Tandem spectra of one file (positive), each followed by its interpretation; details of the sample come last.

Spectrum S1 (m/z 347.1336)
strong (>30%): 67.055 [C5H7+] 69.034 [C4H5O+] 81.034 [C5H5O+] 81.071 [C6H9+] 83.050 [C5H7O+] 85.029 [C4H5O2+] 91.055 [C7H7+] 93.070 [C7H9+] 95.050 [C6H7O+] 97.029 [C5H5O2+] 99.045 [C5H7O2+] 105.070 [C8H9+] 107.086 [C8H11+] 111.081 [C7H11O+] 121.101 [C9H13+] 123.044 [C7H7O2+] 123.081 [C8H11O+] 127.039 [C6H7O3+] 165.091 [C10H13O2+ (loss of C5H10O7)] 167.107 [C10H15O2+ (loss of C5H8O7)] 189.091 [C12H13O2+ (loss of C3H10O7)] 207.102 [C12H15O3+ (loss of C3H8O6)]
Result: C15H23O9+; most likely C15H22O9 as [M+H]+. No structure assigned. Collision energy 27.5.

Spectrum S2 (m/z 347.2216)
strong (>30%): 105.070 [C8H9+] 119.086 [C9H11+] 347.222 [C21H31O4+ precursor]
medium (5-30%): 67.055 [C5H7+] 69.071 [C5H9+] 81.071 [C6H9+] 93.070 [C7H9+] 95.086 [C7H11+] 107.086 [C8H11+] 109.102 [C8H13+] 121.102 [C9H13+] 133.065 [C9H9O+] 133.101 [C10H13+] 145.101 [C11H13+] 147.080 [C10H11O+] 157.101 [C12H13+ (loss of C9H18O4)] 159.117 [C12H15+ (loss of C9H16O4)] 187.112 [C13H15O+ (loss of C8H16O3)] 269.190 [C19H25O+ (loss of C2H6O3)] 297.185 [C20H25O2+ (loss of CH6O2)] 301.216 [C20H29O2+ (loss of CH2O2)] 329.211 [C21H29O3+ (loss of H2O)]
Result: Composition C21H31O4+; not identified further. Collision energy 27.5.

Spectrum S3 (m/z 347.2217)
strong (>30%): 81.071 [C6H9+] 93.070 [C7H9+] 95.086 [C7H11+] 105.070 [C8H9+] 107.086 [C8H11+] 119.086 [C9H11+] 121.101 [C9H13+] 133.101 [C10H13+] 145.101 [C11H13+] 147.117 [C11H15+] 159.117 [C12H15+ (loss of C9H16O4)] 187.148 [C14H19+ (loss of C7H12O4)] 203.180 227.180 [C17H23+ (loss of C4H8O4)] 241.195 [C18H25+ (loss of C3H6O4)] 269.190 [C19H25O+ (loss of C2H6O3)] 287.201 [C19H27O2+ (loss of C2H4O2)] 297.185 [C20H25O2+ (loss of CH6O2)] 301.216 [C20H29O2+ (loss of CH2O2)] 315.195 [C20H27O3+ (loss of CH4O)] 329.211 347.222 [C21H31O4+ precursor]
Result: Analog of agathicacid 15-methylester (C=C1CCC2C(C)(C(=O)O)CCCC2(C)C1CCC(C)=CC(=O)OC); mass difference -2.0157, -H2. Formula C21H30O4, [M+H]+. The scaffold is a hypothesis. Collision energy 27.5.

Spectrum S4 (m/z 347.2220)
strong (>30%): 95.086 [C7H11+] 119.086 [C9H11+] 347.222 [C21H31O4+ precursor]
medium (5-30%): 67.055 [C5H7+] 69.071 [C5H9+] 81.071 [C6H9+] 105.070 [C8H9+] 107.086 [C8H11+] 109.102 [C8H13+] 121.101 [C9H13+] 131.086 [C10H11+] 133.065 [C9H9O+] 133.101 [C10H13+] 145.101 [C11H13+] 157.101 [C12H13+ (loss of C9H18O4)] 159.117 [C12H15+ (loss of C9H16O4)] 187.112 [C13H15O+ (loss of C8H16O3)] 269.190 [C19H25O+ (loss of C2H6O3)] 297.185 [C20H25O2+ (loss of CH6O2)] 301.215 315.195 [C20H27O3+ (loss of CH4O)] 329.211 [C21H29O3+ (loss of H2O)]
Result: Composition C21H31O4+; not identified further. Collision energy 27.5.

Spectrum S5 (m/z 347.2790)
strong (>30%): 67.055 [C5H7+] 81.071 [C6H9+] 95.086 [C7H11+] 109.102 [C8H13+] 279.232 [C18H31O2+ (loss of CH8O3)]
medium (5-30%): 55.055 [C4H7+] 69.071 [C5H9+] 79.055 [C6H7+] 83.086 [C6H11+] 91.055 [C7H7+] 93.070 [C7H9+] 97.102 [C7H13+] 105.070 [C8H9+] 107.086 [C8H11+] 119.086 [C9H11+] 121.101 [C9H13+] 123.117 [C9H15+] 133.101 [C10H13+] 135.117 [C10H15+] 147.117 [C11H15+] 261.221 [C18H29O+ (loss of CH10O4)] 297.243 [C18H33O3+ (loss of CH6O2)]
Result: C19H39O5+; most likely C19H38O5 as [M+H]+. No structure assigned. Likely class: Fatty Acyls. Collision energy 27.5.
Chance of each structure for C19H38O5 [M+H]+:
  methyl 9,10,18-trihydroxyoctadecanoate, COC(=O)CCCCCCCC(O)C(O)CCCCCCCCO 0.04
  9,18-dihydroxy-10-methoxyoctadecanoic acid, COC(CCCCCCCCO)C(O)CCCCCCCC(=O)O 0.04
  10,18-dihydroxy-9-methoxyoctadecanoic acid, COC(CCCCCCCC(=O)O)C(O)CCCCCCCCO 0.04
  other 0.88

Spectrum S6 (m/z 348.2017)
strong (>30%): 81.071 [C6H9+] 91.055 [C7H7+] 93.070 [C7H9+] 105.070 [C8H9+] 133.101 [C10H13+]
medium (5-30%): 67.055 [C5H7+] 79.055 [C6H7+] 85.029 [C4H5O2+] 95.050 [C6H7O+] 95.086 [C7H11+] 97.029 [C5H5O2+] 107.086 [C8H11+] 123.117 [C9H15+] 127.039 [C6H7O3+] 145.050 [C6H9O4+] 147.044 151.112 [C10H15O+ (loss of C6H15NO6)]
weak (<5%): 59.050 [C3H7O+] 69.034 [C4H5O+] 71.050 [C4H7O+] 84.045 169.123
Result: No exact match. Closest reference: 2-[(2E)-4-hydroxy-3,7-dimethylocta-2,6-dienoxy]-6-(hydroxymethyl)oxane-3,4,5-triol, CC(C)=CCC(O)C(C)=CCOC1OC(CO)C(O)C(O)C1O ([M+NH4]+ 350.2173), shifted by -2.0157 (-H2). Ion C16H30NO7+, neutral C16H26O7. The link is tentative. Collision energy 27.5.

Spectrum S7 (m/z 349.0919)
strong (>30%): 147.044 [C9H7O2+]
medium (5-30%): 91.055 [C7H7+] 119.049 [C8H7O+]
weak (<5%): 121.029 [C7H5O2+] 169.122
Result: Tentative composition C17H17O8+. Collision energy 27.5.

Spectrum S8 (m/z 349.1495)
strong (>30%): 85.029 [C4H5O2+] 103.039 [C4H7O3+] 127.039 [C6H7O3+]
medium (5-30%): 69.034 [C4H5O+] 71.050 [C4H7O+] 81.034 [C5H5O+] 84.045 97.029 [C5H5O2+] 99.044 [C5H7O2+] 109.029 [C6H5O2+] 145.050 [C6H9O4+] 147.044 [C9H7O2+] 172.952 187.060 [C8H11O5+ (loss of C7H14O4)] 190.963 307.062 325.073
weak (<5%): 53.039 [C4H5+] 81.071 [C6H9+] 101.071 119.050 169.123 [C10H17O2+ (loss of C5H8O7)]
Result: Composition C15H25O9+; not identified further. Collision energy 27.5.
Chance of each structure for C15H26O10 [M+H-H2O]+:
  CC(C)OC1OC(COC(=O)CC(C)(O)CC(=O)O)C(O)C(O)C1O 0.30
  CC(C)OC1OC(CO)C(OC(=O)CC(C)(O)CC(=O)O)C(O)C1O 0.07
  other 0.63

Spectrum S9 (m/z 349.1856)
strong (>30%): 95.086 [C7H11+] 121.101 [C9H13+] 133.101 [C10H13+] 139.112 [C9H15O+]
medium (5-30%): 70.066 79.055 [C6H7+] 81.071 [C6H9+] 85.029 [C4H5O2+] 91.055 [C7H7+] 93.070 [C7H9+] 97.029 [C5H5O2+] 99.092 105.070 [C8H9+] 107.086 [C8H11+] 109.102 [C8H13+] 123.117 [C9H15+] 125.096 [C8H13O+] 131.086 [C10H11+] 135.117 [C10H15+] 151.112 [C10H15O+ (loss of C6H14O7)] 169.123 [C10H17O2+ (loss of C6H12O6)] 187.133 [C10H19O3+ (loss of C6H10O5)]
Result: Composition C16H29O8+; not identified further. Collision energy 27.5.

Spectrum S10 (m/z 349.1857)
strong (>30%): 81.071 [C6H9+] 93.070 [C7H9+] 105.070 [C8H9+] 111.081 [C7H11O+] 133.101 [C10H13+] 151.112 [C10H15O+ (loss of C6H14O7)] 169.122 [C10H17O2+ (loss of C6H12O6)]
medium (5-30%): 59.050 [C3H7O+] 67.055 [C5H7+] 69.034 [C4H5O+] 71.050 [C4H7O+] 79.055 [C6H7+] 85.029 [C4H5O2+] 87.045 [C4H7O2+] 91.055 [C7H7+] 107.086 [C8H11+] 109.065 [C7H9O+] 109.102 [C8H13+] 121.101 [C9H13+] 123.117 [C9H15+] 147.044 [C9H7O2+] 187.133 [C10H19O3+ (loss of C6H10O5)]
Result: C16H29O8+; most likely C16H28O8 as [M+H]+. No structure assigned. Collision energy 27.5.

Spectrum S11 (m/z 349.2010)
strong (>30%): 125.096 [C8H13O+] 147.044 [C9H7O2+]
medium (5-30%): 67.055 [C5H7+] 81.071 [C6H9+] 91.055 [C7H7+] 93.070 [C7H9+] 95.086 [C7H11+] 97.029 [C5H5O2+] 105.070 [C8H9+] 107.086 [C8H11+] 109.102 [C8H13+] 119.049 [C8H7O+] 119.086 [C9H11+] 133.101 [C10H13+] 141.128 [C9H17O+] 151.112 [C10H15O+ (loss of C10H14O4)] 165.091 [C10H13O2+ (loss of C10H16O3)] 169.123 [C10H17O2+ (loss of C10H12O3)] 187.133 [C10H19O3+ (loss of C10H10O2)] 207.102 [C12H15O3+ (loss of C8H14O2)] 225.112 [C12H17O4+ (loss of C8H12O)] 239.086
Result: Composition C20H29O5+; not identified further. Collision energy 27.5.

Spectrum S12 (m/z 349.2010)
strong (>30%): 119.086 [C9H11+] 125.096 [C8H13O+]
medium (5-30%): 67.055 [C5H7+] 79.055 [C6H7+] 81.071 [C6H9+] 91.055 [C7H7+] 93.070 [C7H9+] 95.086 [C7H11+] 97.029 [C5H5O2+] 105.070 [C8H9+] 107.086 [C8H11+] 109.065 [C7H9O+] 123.081 [C8H11O+] 133.101 [C10H13+] 147.081 [C10H11O+] 161.096 [C11H13O+ (loss of C9H16O4)] 165.091 [C10H13O2+ (loss of C10H16O3)] 179.107 [C11H15O2+ (loss of C9H14O3)] 189.091 [C12H13O2+ (loss of C8H16O3)] 207.102 [C12H15O3+ (loss of C8H14O2)] 225.112 [C12H17O4+ (loss of C8H12O)] 349.200 [C20H29O5+ precursor]
Result: Composition C20H29O5+; not identified further. Collision energy 27.5.

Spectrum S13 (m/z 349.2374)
strong (>30%): 55.055 [C4H7+] 67.055 [C5H7+] 79.055 [C6H7+] 81.071 [C6H9+] 83.050 [C5H7O+] 91.055 [C7H7+] 93.070 [C7H9+] 105.070 [C8H9+] 107.050 [C7H7O+] 107.086 [C8H11+] 119.086 [C9H11+] 133.101 [C10H13+] 149.096 [C10H13O+] 275.201 [C18H27O2+ (loss of C3H6O2)] 349.238 [C21H33O4+ precursor]
medium (5-30%): 57.034 [C3H5O+] 69.071 [C5H9+] 95.086 [C7H11+] 109.102 [C8H13+] 121.101 [C9H13+] 125.096 [C8H13O+] 131.086 [C10H11+]
Result: Composition C21H33O4+; not identified further. Collision energy 27.5.
Chance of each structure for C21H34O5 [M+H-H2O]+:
  CCC=CCC1C(=O)C=CC1CCCCCCCC(=O)OCC(O)CO 0.38
  other 0.62

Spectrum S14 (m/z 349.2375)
strong (>30%): 55.055 [C4H7+] 67.055 [C5H7+] 79.055 [C6H7+] 81.071 [C6H9+] 83.050 [C5H7O+] 91.055 [C7H7+] 93.071 [C7H9+] 95.086 [C7H11+] 105.070 [C8H9+] 107.050 [C7H7O+] 107.086 [C8H11+] 119.086 [C9H11+] 149.096 [C10H13O+] 275.201 [C18H27O2+ (loss of C3H6O2)] 349.238 [C21H33O4+ precursor]
medium (5-30%): 69.071 [C5H9+] 109.102 [C8H13+] 121.101 [C9H13+] 125.096 [C8H13O+] 131.086 [C10H11+] 133.102 [C10H13+] 147.117 [C11H15+]
Result: Composition C21H33O4+; not identified further. Collision energy 27.5.
Chance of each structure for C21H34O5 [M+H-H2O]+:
  CCC=CCC1C(=O)C=CC1CCCCCCCC(=O)OCC(O)CO 0.38
  other 0.62

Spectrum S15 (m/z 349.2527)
strong (>30%): 67.055 [C5H7+] 79.055 [C6H7+] 81.071 [C6H9+] 91.055 [C7H7+] 93.070 [C7H9+] 95.086 [C7H11+] 105.070 [C8H9+] 107.086 [C8H11+] 109.102 [C8H13+] 119.086 [C9H11+] 121.101 [C9H13+] 131.086 [C10H11+] 133.101 [C10H13+] 143.086 [C11H11+] 145.101 [C11H13+] 157.101 [C12H13+ (loss of C13H20O)] 179.143 [C12H19O+ (loss of C13H14)] 349.251 [C25H33O+ precursor]
medium (5-30%): 95.050 [C6H7O+] 123.081 [C8H11O+] 125.096 [C8H13O+] 159.117 [C12H15+ (loss of C13H18O)]
Result: Composition C25H33O+; not identified further. Collision energy 27.5.
Chance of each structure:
  CC(C=O)=CC=CC=C(C)C=CC=C(C)C=CC1C(C)=CC(O)CC1(C)C as [M+H-H2O]+ 0.09
  CC(C=O)=CC=CC=C(C)C=CC=C(C)C=CC1C(C)=CC=CC1(C)C as [M+H]+ (in silico) 0.04
  CC(C)=CC=CC(C)=CC=CC(C)=CC=CC=C(C)C=CC=C(C)C=O as [M+H]+ (in silico) 0.03
  other 0.84

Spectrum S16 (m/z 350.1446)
strong (>30%): 69.034 [C4H5O+] 85.029 [C4H5O2+] 87.008 [C3H3O3+] 102.092 105.019 [C3H5O4+] 127.039 [C6H7O3+]
medium (5-30%): 55.019 [C3H3O+] 57.034 [C3H5O+] 61.029 [C2H5O2+] 69.071 [C5H9+] 71.050 [C4H7O+] 73.029 [C3H5O2+] 81.034 [C5H5O+] 83.086 [C6H11+] 97.029 [C5H5O2+] 99.045 [C5H7O2+] 109.029 [C6H5O2+] 145.050 [C6H9O4+] 159.029 [C6H7O5+ (loss of C8H17NO4)] 231.050 [C9H11O7+ (loss of C5H13NO2)]
weak (<5%): 53.039 57.071
Result: Composition C14H24NO9+; not identified further. Collision energy 27.5.

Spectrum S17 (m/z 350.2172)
strong (>30%): 93.070 [C7H9+] 107.086 [C8H11+] 135.117 [C10H15+]
medium (5-30%): 79.055 [C6H7+] 85.029 [C4H5O2+] 95.086 [C7H11+] 145.049 [C6H9O4+] 153.127 [C10H17O+ (loss of C6H15NO6)]
weak (<5%): 69.034 [C4H5O+] 69.071 81.070 91.055 [C7H7+] 97.029 [C5H5O2+] 127.039 [C6H7O3+]
Result: C16H32NO7+; most likely C16H28O7 as [M+NH4]+. No structure assigned. Likely class: Prenol lipids. Collision energy 27.5.
Chance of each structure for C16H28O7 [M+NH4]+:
  CC(C)C1(OC2OC(CO)C(O)C(O)C2O)CC=C(CO)CC1 0.05
  CC(C)=CCC(O)C(C)=CCOC1OC(CO)C(O)C(O)C1O 0.05
  other 0.90

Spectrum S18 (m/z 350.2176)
strong (>30%): 93.070 [C7H9+] 107.086 [C8H11+] 109.102 [C8H13+] 135.117 [C10H15+] 153.128 [C10H17O+ (loss of C6H15NO6)] 171.138 [C10H19O2+ (loss of C6H13NO5)]
medium (5-30%): 55.055 [C4H7+] 67.055 [C5H7+] 69.034 [C4H5O+] 71.050 [C4H7O+] 79.055 [C6H7+] 81.071 [C6H9+] 83.086 [C6H11+] 85.029 [C4H5O2+] 91.055 [C7H7+] 95.086 [C7H11+] 97.029 [C5H5O2+] 97.065 [C6H9O+] 123.117 [C9H15+] 253.036 262.042 287.056
Result: C16H32NO7+; most likely C16H28O7 as [M+NH4]+. No structure assigned. Collision energy 27.5.

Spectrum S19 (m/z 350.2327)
strong (>30%): 109.102 [C8H13+] 119.086 [C9H11+] 225.112 [C12H17O4+ (loss of C8H15N)]
medium (5-30%): 67.055 [C5H7+] 81.071 [C6H9+] 91.055 [C7H7+] 93.071 [C7H9+] 95.086 [C7H11+] 97.029 [C5H5O2+] 105.070 [C8H9+] 107.086 [C8H11+] 121.102 [C9H13+] 133.065 [C9H9O+] 133.101 [C10H13+] 147.081 [C10H11O+] 161.096 [C11H13O+ (loss of C9H19NO3)] 165.091 [C10H13O2+ (loss of C10H19NO2)] 179.107 [C11H15O2+ (loss of C9H17NO2)] 189.091 [C12H13O2+ (loss of C8H19NO2)] 207.102 [C12H15O3+ (loss of C8H17NO)] 315.195 [C20H27O3+ (loss of H2O + NH3)] 333.206 [C20H29O4+ (loss of NH3)]
Result: C20H32NO4+; most likely C20H28O4 as [M+NH4]+. No structure assigned. Collision energy 27.5.
Chance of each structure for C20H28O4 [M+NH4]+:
  CC(=CC1CC(C)=COC1=O)CCCC(C)C1=CC(=O)C(C)(C)O1 0.07
  CC(=CC1CC(C)=CC(=O)O1)CCCC(C)C1=CC(=O)C(C)(C)O1 0.04
  other 0.89

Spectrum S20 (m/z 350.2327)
strong (>30%): 135.081 [C9H11O+] 145.029 [C9H5O2+] 177.055 [C10H9O3+ (loss of C10H23NO)] 333.206 [C20H29O4+ (loss of NH3)]
medium (5-30%): 69.034 [C4H5O+] 81.071 [C6H9+] 83.050 [C5H7O+] 91.055 [C7H7+] 93.071 [C7H9+] 95.086 [C7H11+] 97.029 [C5H5O2+] 99.081 [C6H11O+] 105.070 [C8H9+] 107.086 [C8H11+] 109.102 [C8H13+] 114.055 117.034 [C8H5O+] 119.086 [C9H11+] 121.065 [C8H9O+] 133.101 [C10H13+] 138.055 334.210
Result: Composition C20H32NO4+; not identified further. Collision energy 27.5.

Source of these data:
Species named by the depositors: Solidago canadensis
Instrument: Q Exactive
Data set: Reference metabolome of Solidago canadensis, several tissues, redundant spectra removed
